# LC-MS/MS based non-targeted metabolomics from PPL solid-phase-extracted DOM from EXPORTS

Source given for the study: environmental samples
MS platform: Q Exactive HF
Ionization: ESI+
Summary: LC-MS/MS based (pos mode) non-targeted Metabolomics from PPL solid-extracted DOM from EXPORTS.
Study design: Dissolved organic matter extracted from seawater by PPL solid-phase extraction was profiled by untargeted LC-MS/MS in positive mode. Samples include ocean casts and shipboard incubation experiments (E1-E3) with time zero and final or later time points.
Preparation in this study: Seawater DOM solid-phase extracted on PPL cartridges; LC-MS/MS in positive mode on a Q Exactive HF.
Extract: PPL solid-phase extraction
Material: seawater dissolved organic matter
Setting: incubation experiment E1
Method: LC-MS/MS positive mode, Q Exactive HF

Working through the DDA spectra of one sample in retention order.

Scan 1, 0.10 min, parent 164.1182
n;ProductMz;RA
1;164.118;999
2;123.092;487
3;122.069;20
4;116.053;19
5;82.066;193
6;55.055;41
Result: Ion formula C9H14N3+; adduct and structure open. Confidence 1.00.
Peak assignments: 55.055: C4H7+; 82.066: C5H8N+ (loss of C4H6N2); 123.092: C7H11N2+ (loss of C2H3N); 164.118: C9H14N3+ precursor

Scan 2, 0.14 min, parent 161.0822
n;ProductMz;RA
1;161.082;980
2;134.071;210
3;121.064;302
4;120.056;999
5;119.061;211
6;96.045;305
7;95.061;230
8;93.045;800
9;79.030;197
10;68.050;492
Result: Ion formula C8H9N4+; adduct and structure open. Confidence 1.00.
Peak assignments: 68.050: C4H6N+ (loss of C4H3N3); 79.030: C4H3N2+ (loss of C4H6N2); 93.045: C5H5N2+ (loss of C3H4N2); 95.061: C5H7N2+ (loss of C3H2N2); 119.061: C7H7N2+ (loss of CH2N2); 120.056: C6H6N3+ (loss of C2H3N); 121.064: C6H7N3+•; 134.071: C7H8N3+ (loss of HCN); 161.082: C8H9N4+ precursor

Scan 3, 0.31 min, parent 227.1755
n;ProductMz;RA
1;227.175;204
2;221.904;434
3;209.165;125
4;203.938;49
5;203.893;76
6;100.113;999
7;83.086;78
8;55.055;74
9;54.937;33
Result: Ion formula C12H23N2O2+; adduct and structure open. Confidence 0.99.
Peak assignments: 55.055: C4H7+; 83.086: C6H11+; 100.113: C6H14N+; 209.165: C12H21N2O+ (loss of H2O); 227.175: C12H23N2O2+ precursor
Ranked candidates for C12H22N2O2 [M+H]+: 0.38 1,8-diazacyclotetradecane-2,7-dione, O=C1CCCCC(=O)NCCCCCCN1; 0.62 not listed

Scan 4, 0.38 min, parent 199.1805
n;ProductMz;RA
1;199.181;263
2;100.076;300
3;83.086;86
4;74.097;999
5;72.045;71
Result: C11H23N2O+; most likely C11H22N2O as [M+H]+. No structure assigned. Class: Organic carbonic acids and derivatives. Confidence 0.96.
Peak assignments: 72.045: C3H6NO+; 74.097: C4H12N+; 83.086: C6H11+; 100.076: C5H10NO+ (loss of C6H13N); 199.181: C11H23N2O+ precursor
Ranked candidates for C11H22N2O [M+H]+: 0.20 3-cyclohexyl-1,1-diethylurea, CCN(CC)C(=O)NC1CCCCC1; 0.80 not listed

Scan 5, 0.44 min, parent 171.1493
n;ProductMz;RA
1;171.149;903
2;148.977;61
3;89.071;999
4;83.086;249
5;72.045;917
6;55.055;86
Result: C9H19N2O+; most likely C9H18N2O as [M+H]+. No structure assigned. Confidence 0.90.
Peak assignments: 55.055: C4H7+; 72.045: C3H6NO+ (loss of C6H13N); 83.086: C6H11+ (loss of C3H8N2O); 89.071: C3H9N2O+ (loss of C6H10); 171.149: C9H19N2O+ precursor
Ranked candidates for C9H18N2O [M+H]+: 0.14 3-Cyclohexyl-1,1-dimethylurea, CN(C)C(=O)NC1CCCCC1; 0.86 not listed

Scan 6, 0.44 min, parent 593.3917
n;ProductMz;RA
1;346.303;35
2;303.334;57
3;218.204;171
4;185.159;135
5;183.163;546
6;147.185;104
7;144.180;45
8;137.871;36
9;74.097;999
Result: No annotation.

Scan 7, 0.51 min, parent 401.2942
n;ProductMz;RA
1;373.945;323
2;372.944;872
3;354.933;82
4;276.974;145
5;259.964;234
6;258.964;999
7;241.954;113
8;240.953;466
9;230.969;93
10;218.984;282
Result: Unassigned.

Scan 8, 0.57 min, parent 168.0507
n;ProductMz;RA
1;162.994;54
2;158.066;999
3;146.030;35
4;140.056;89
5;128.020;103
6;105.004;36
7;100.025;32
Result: No annotation.

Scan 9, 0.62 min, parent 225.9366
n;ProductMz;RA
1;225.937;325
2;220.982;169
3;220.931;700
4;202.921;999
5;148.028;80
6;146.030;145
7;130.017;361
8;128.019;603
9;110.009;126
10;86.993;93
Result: Unassigned.

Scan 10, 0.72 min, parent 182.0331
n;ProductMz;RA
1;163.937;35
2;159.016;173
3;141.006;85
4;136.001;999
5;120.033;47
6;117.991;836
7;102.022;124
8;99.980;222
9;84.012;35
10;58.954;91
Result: No annotation.

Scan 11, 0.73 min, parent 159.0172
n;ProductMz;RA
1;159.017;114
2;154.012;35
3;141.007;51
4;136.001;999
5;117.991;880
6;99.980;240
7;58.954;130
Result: Unassigned.

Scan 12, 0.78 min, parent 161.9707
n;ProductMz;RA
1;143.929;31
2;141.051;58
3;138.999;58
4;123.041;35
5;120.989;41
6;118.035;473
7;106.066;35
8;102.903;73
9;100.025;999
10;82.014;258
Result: No annotation.

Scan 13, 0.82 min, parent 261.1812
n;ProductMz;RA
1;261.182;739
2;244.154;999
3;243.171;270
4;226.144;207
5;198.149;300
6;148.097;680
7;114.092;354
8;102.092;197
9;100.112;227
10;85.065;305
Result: C12H25N2O4+; most likely C12H24N2O4 as [M+H]+. No structure assigned. Confidence 0.97.
Peak assignments: 85.065: C5H9O+; 100.112: C6H14N+; 102.092: C5H12NO+; 114.092: C6H12NO+; 148.097: C6H14NO3+; 198.149: C11H20NO2+ (loss of CH5NO2); 226.144: C12H20NO3+ (loss of H2O + NH3); 243.171: C12H23N2O3+ (loss of H2O); 244.154: C12H22NO4+ (loss of NH3); 261.182: C12H25N2O4+ precursor

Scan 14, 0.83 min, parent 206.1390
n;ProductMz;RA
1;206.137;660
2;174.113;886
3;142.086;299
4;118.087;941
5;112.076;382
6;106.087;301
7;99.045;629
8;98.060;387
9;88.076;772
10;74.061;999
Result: Ion formula C9H20NO4+; adduct and structure open. Confidence 1.00.
Peak assignments: 74.061: C3H8NO+; 88.076: C4H10NO+; 98.060: C5H8NO+; 99.045: C5H7O2+; 106.087: C4H12NO2+; 112.076: C6H10NO+ (loss of C3H10O3); 118.087: C5H12NO2+ (loss of C4H8O2); 142.086: C7H12NO2+ (loss of C2H8O2); 174.113: C8H16NO3+ (loss of CH4O)

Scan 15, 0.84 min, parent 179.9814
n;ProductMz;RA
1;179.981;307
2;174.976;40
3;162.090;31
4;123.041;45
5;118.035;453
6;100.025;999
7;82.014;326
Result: Unknown.

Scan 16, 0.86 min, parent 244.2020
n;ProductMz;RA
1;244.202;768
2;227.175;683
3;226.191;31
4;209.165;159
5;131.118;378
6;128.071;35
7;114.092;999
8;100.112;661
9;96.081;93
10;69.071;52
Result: Ion formula C12H26N3O2+; adduct and structure open. Confidence 1.00.
Peak assignments: 69.071: C5H9+; 96.081: C6H10N+; 100.112: C6H14N+; 114.092: C6H12NO+; 131.118: C6H15N2O+; 209.165: C12H21N2O+ (loss of H2O + NH3); 227.175: C12H23N2O2+ (loss of NH3); 244.202: C12H26N3O2+ precursor

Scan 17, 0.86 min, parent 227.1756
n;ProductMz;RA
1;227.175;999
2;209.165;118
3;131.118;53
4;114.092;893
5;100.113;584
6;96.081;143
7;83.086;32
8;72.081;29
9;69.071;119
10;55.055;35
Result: Ion formula C12H23N2O2+; adduct and structure open. Confidence 0.99.
Peak assignments: 69.071: C5H9+; 96.081: C6H10N+; 100.113: C6H14N+; 114.092: C6H12NO+; 131.118: C6H15N2O+ (loss of C6H8O); 209.165: C12H21N2O+ (loss of H2O); 227.175: C12H23N2O2+ precursor

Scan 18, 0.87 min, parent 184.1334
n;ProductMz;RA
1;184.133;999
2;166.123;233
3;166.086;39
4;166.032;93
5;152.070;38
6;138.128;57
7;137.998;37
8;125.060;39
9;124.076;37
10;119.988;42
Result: Ion formula C10H18NO2+; adduct and structure open. Confidence 1.00.
Peak assignments: 124.076: C7H10NO+ (loss of C3H8O); 125.060: C7H9O2+ (loss of C3H9N); 138.128: C9H16N+ (loss of CH2O2); 166.123: C10H16NO+ (loss of H2O); 184.133: C10H18NO2+ precursor

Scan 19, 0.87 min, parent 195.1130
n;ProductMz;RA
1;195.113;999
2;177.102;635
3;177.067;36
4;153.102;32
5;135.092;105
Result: Ion formula C10H15N2O2+; adduct and structure open. Confidence 1.00.
Peak assignments: 135.092: C8H11N2+ (loss of C2H4O2); 153.102: C8H13N2O+ (loss of C2H2O); 177.102: C10H13N2O+ (loss of H2O); 195.113: C10H15N2O2+ precursor
Ranked candidates for C10H14N2O2 [M+H]+: 0.11 Laccarin, CC(O)=C1C(O)=NC2C1=NCCC2C; 0.89 not listed

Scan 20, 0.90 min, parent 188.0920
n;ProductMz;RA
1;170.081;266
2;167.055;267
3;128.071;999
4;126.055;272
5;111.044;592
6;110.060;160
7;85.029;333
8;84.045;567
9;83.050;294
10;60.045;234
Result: Ion formula C8H14NO4+; adduct and structure open. Class: Organooxygen compounds. Confidence 1.00.
Peak assignments: 60.045: C2H6NO+; 83.050: C5H7O+; 84.045: C4H6NO+; 85.029: C4H5O2+; 110.060: C6H8NO+ (loss of C2H6O3); 111.044: C6H7O2+ (loss of C2H7NO2); 126.055: C6H8NO2+ (loss of C2H6O2); 128.071: C6H10NO2+ (loss of C2H4O2); 170.081: C8H12NO3+ (loss of H2O)

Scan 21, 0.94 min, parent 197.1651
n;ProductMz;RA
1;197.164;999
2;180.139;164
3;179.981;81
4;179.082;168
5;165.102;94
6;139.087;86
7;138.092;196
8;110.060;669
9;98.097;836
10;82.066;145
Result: Ion formula C11H21N2O+; adduct and structure open. Confidence 0.99.
Peak assignments: 82.066: C5H8N+; 98.097: C6H12N+ (loss of C5H9NO); 110.060: C6H8NO+ (loss of C5H13N); 138.092: C8H12NO+ (loss of C3H9N); 139.087: C7H11N2O+ (loss of C4H10); 180.139: C11H18NO+ (loss of NH3); 197.164: C11H21N2O+ precursor

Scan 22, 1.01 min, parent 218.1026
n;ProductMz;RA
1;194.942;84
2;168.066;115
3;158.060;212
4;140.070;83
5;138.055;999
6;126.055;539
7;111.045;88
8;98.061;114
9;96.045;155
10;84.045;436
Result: Ion formula C9H16NO5+; adduct and structure open. Confidence 0.93.
Peak assignments: 84.045: C4H6NO+; 96.045: C5H6NO+; 98.061: C5H8NO+; 111.045: C6H7O2+; 126.055: C6H8NO2+ (loss of C3H8O3); 138.055: C7H8NO2+ (loss of C2H8O3); 140.070: C7H10NO2+ (loss of C2H6O3); 168.066: C8H10NO3+ (loss of CH6O2)
Ranked candidates: 0.07 COC1C(O)C(CO)OC(O)C1NC(C)=O as [M+H-H2O]+; 0.05 COCC1OC(O)C(NC(C)=O)C(O)C1O as [M+H-H2O]+; 0.04 COC1C(CO)OC(O)C(NC(C)=O)C1O as [M+H-H2O]+; 0.03 COC1C2COC(O2)C(NC(C)=O)C1O as [M+H]+; 0.81 not listed

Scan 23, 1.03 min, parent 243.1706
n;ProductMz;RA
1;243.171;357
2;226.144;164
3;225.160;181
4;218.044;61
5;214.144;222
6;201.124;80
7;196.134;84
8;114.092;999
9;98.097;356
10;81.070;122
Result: Ion formula C12H23N2O3+; adduct and structure open. Confidence 0.92.
Peak assignments: 81.070: C6H9+; 98.097: C6H12N+; 114.092: C6H12NO+; 196.134: C11H18NO2+ (loss of CH5NO); 201.124: C9H17N2O3+ (loss of C3H6); 214.144: C11H20NO3+ (loss of CH3N); 225.160: C12H21N2O2+ (loss of H2O); 226.144: C12H20NO3+ (loss of NH3); 243.171: C12H23N2O3+ precursor

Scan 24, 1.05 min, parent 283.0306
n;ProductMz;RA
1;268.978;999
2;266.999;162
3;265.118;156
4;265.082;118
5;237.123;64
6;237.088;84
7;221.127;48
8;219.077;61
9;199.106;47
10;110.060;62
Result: Not annotated.

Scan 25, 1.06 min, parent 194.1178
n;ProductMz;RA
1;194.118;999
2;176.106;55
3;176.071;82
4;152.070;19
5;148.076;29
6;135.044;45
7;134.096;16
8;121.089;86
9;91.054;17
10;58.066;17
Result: Ion formula C11H16NO2+; adduct and structure open. Confidence 0.99.
Peak assignments: 58.066: C3H8N+; 91.054: C7H7+; 121.089: C8H11N+•; 134.096: C9H12N+ (loss of C2H4O2); 135.044: C8H7O2+ (loss of C3H9N); 148.076: C9H10NO+ (loss of C2H6O); 152.070: C8H10NO2+ (loss of C3H6); 194.118: C11H16NO2+ precursor

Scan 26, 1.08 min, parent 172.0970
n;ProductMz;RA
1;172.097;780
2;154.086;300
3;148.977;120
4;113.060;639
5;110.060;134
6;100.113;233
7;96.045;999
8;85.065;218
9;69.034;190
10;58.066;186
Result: Ion formula C8H14NO3+; adduct and structure open. Confidence 0.99.
Peak assignments: 58.066: C3H8N+; 69.034: C4H5O+; 85.065: C5H9O+ (loss of C3H5NO2); 96.045: C5H6NO+ (loss of C3H8O2); 100.113: C6H14N+ (loss of C2O3); 110.060: C6H8NO+ (loss of C2H6O2); 113.060: C6H9O2+ (loss of C2H5NO); 154.086: C8H12NO2+ (loss of H2O); 172.097: C8H14NO3+ precursor

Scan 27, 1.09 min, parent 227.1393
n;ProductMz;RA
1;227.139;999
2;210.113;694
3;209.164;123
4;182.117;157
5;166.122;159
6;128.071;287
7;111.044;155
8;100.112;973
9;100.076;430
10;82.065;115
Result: C11H19N2O3+; most likely C11H18N2O3 as [M+H]+. No structure assigned. Confidence 0.79.
Peak assignments: 82.065: C5H8N+; 100.076: C5H10NO+; 100.112: C6H14N+; 111.044: C6H7O2+; 128.071: C6H10NO2+ (loss of C5H9NO); 166.122: C10H16NO+ (loss of CH3NO2); 182.117: C10H16NO2+ (loss of CH3NO); 210.113: C11H16NO3+ (loss of NH3); 227.139: C11H19N2O3+ precursor

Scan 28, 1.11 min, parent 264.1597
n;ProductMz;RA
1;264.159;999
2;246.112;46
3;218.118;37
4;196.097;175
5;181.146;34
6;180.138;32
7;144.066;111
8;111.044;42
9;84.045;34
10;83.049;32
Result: Ion formula C15H22NO3+; adduct and structure open. Confidence 0.95.
Peak assignments: 83.049: C5H7O+; 84.045: C4H6NO+; 111.044: C6H7O2+; 144.066: C6H10NO3+; 180.138: C11H18NO+ (loss of C4H4O2); 196.097: C10H14NO3+ (loss of C5H8); 218.118: C13H16NO2+ (loss of C2H6O); 264.159: C15H22NO3+ precursor

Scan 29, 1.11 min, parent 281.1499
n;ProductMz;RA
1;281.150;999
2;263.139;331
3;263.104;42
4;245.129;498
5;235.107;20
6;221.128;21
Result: Ion formula C14H21N2O4+; adduct and structure open. Confidence 0.99.
Peak assignments: 245.129: C14H17N2O2+ (loss of 2 H2O); 281.150: C14H21N2O4+ precursor
Ranked candidates for C14H20N2O4 [M+H]+: 0.16 NCCCC(NC(Cc1ccccc1)C(=O)O)C(=O)O; 0.09 2,5-bis(propylamino)terephthalic acid, CCCNc1cc(C(=O)O)c(NCCC)cc1C(=O)O; 0.75 not listed

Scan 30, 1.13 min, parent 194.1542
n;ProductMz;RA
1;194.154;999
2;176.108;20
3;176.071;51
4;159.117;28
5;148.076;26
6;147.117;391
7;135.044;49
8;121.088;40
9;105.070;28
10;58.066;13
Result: Ion formula C12H20NO+; adduct and structure open. Confidence 0.91.
Peak assignments: 105.070: C8H9+ (loss of C4H11NO); 121.088: C8H11N+•; 147.117: C11H15+ (loss of CH5NO); 159.117: C12H15+ (loss of H2O + NH3); 194.154: C12H20NO+ precursor

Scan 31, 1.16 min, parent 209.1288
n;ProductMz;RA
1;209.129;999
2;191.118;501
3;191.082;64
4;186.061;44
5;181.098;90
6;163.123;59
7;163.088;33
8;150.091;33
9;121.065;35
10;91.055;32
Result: Ion formula C11H17N2O2+; adduct and structure open. Confidence 0.99.
Peak assignments: 91.055: C7H7+; 121.065: C8H9O+ (loss of C3H8N2O); 150.091: C9H12NO+ (loss of C2H5NO); 163.088: C9H11N2O+ (loss of C2H6O); 163.123: C10H15N2+ (loss of CH2O2); 181.098: C9H13N2O2+ (loss of C2H4); 191.118: C11H15N2O+ (loss of H2O); 209.129: C11H17N2O2+ precursor

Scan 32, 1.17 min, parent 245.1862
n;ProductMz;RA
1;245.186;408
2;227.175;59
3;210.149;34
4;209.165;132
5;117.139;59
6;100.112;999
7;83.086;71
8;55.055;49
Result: C12H25N2O3+; most likely C12H24N2O3 as [M+H]+. No structure assigned. Confidence 0.99.
Peak assignments: 55.055: C4H7+; 83.086: C6H11+; 100.112: C6H14N+; 117.139: C6H17N2+; 209.165: C12H21N2O+ (loss of 2 H2O); 227.175: C12H23N2O2+ (loss of H2O); 245.186: C12H25N2O3+ precursor
Ranked candidates for C12H24N2O3 [M+H]+: 0.22 6-(6-aminohexylamino)-6-oxohexanoic acid, NCCCCCCNC(=O)CCCCC(=O)O (in silico); 0.78 not listed

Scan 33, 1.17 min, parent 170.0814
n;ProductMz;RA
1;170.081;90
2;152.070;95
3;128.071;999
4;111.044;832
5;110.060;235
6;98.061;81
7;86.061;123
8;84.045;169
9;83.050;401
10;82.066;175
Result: Ion formula C8H12NO3+; adduct and structure open. May be an in-source fragment. Confidence 1.00.
Peak assignments: 82.066: C5H8N+ (loss of C3H4O3); 83.050: C5H7O+ (loss of C3H5NO2); 84.045: C4H6NO+ (loss of C4H6O2); 86.061: C4H8NO+ (loss of C4H4O2); 98.061: C5H8NO+ (loss of C3H4O2); 110.060: C6H8NO+ (loss of C2H4O2); 111.044: C6H7O2+ (loss of C2H5NO); 128.071: C6H10NO2+ (loss of C2H2O); 152.070: C8H10NO2+ (loss of H2O); 170.081: C8H12NO3+ precursor

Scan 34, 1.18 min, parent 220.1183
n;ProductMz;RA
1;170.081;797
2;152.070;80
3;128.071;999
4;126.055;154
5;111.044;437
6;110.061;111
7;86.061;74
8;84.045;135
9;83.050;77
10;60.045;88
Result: C9H18NO5+; most likely C9H17NO5 as [M+H]+. No structure assigned. Class: Organooxygen compounds. Confidence 0.96.
Peak assignments: 60.045: C2H6NO+; 83.050: C5H7O+; 84.045: C4H6NO+; 86.061: C4H8NO+; 110.061: C6H8NO+; 111.044: C6H7O2+; 126.055: C6H8NO2+ (loss of C3H10O3); 128.071: C6H10NO2+ (loss of C3H8O3); 152.070: C8H10NO2+ (loss of CH8O3); 170.081: C8H12NO3+ (loss of CH6O2)

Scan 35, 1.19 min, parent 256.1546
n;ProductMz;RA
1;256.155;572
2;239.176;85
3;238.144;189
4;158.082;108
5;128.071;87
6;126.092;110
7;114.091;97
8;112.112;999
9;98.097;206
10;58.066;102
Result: Tentative composition C13H22NO4+. Confidence 0.80.
Peak assignments: 58.066: C3H8N+; 98.097: C6H12N+; 112.112: C7H14N+; 114.091: C6H12NO+; 126.092: C7H12NO+; 128.071: C6H10NO2+; 158.082: C7H12NO3+ (loss of C6H10O); 238.144: C13H20NO3+ (loss of H2O); 256.155: C13H22NO4+ precursor

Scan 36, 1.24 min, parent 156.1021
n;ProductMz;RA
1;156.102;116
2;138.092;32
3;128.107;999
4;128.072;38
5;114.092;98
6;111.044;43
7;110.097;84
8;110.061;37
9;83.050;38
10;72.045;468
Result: Ion formula C8H14NO2+; adduct and structure open. Confidence 1.00.
Peak assignments: 72.045: C3H6NO+ (loss of C5H8O); 110.097: C7H12N+ (loss of CH2O2); 111.044: C6H7O2+ (loss of C2H7N); 114.092: C6H12NO+ (loss of C2H2O); 128.107: C7H14NO+ (loss of CO); 156.102: C8H14NO2+ precursor

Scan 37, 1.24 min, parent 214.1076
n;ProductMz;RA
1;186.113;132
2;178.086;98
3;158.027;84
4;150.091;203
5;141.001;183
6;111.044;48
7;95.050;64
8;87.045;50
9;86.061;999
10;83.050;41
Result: Ion formula C10H16NO4+; adduct and structure open. Class: Carboxylic acids and derivatives. Confidence 1.00.
Peak assignments: 83.050: C5H7O+; 86.061: C4H8NO+; 87.045: C4H7O2+; 95.050: C6H7O+; 111.044: C6H7O2+; 150.091: C9H12NO+ (loss of CH2O2 + H2O); 178.086: C10H12NO2+ (loss of 2 H2O); 186.113: C9H16NO3+ (loss of CO)

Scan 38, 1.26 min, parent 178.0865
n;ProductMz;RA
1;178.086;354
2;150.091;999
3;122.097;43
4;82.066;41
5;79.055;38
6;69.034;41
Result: Ion formula C10H12NO2+; adduct and structure open. May be an in-source fragment. Confidence 1.00.
Peak assignments: 69.034: C4H5O+; 82.066: C5H8N+ (loss of C5H4O2); 122.097: C8H12N+ (loss of C2O2); 150.091: C9H12NO+ (loss of CO); 178.086: C10H12NO2+ precursor
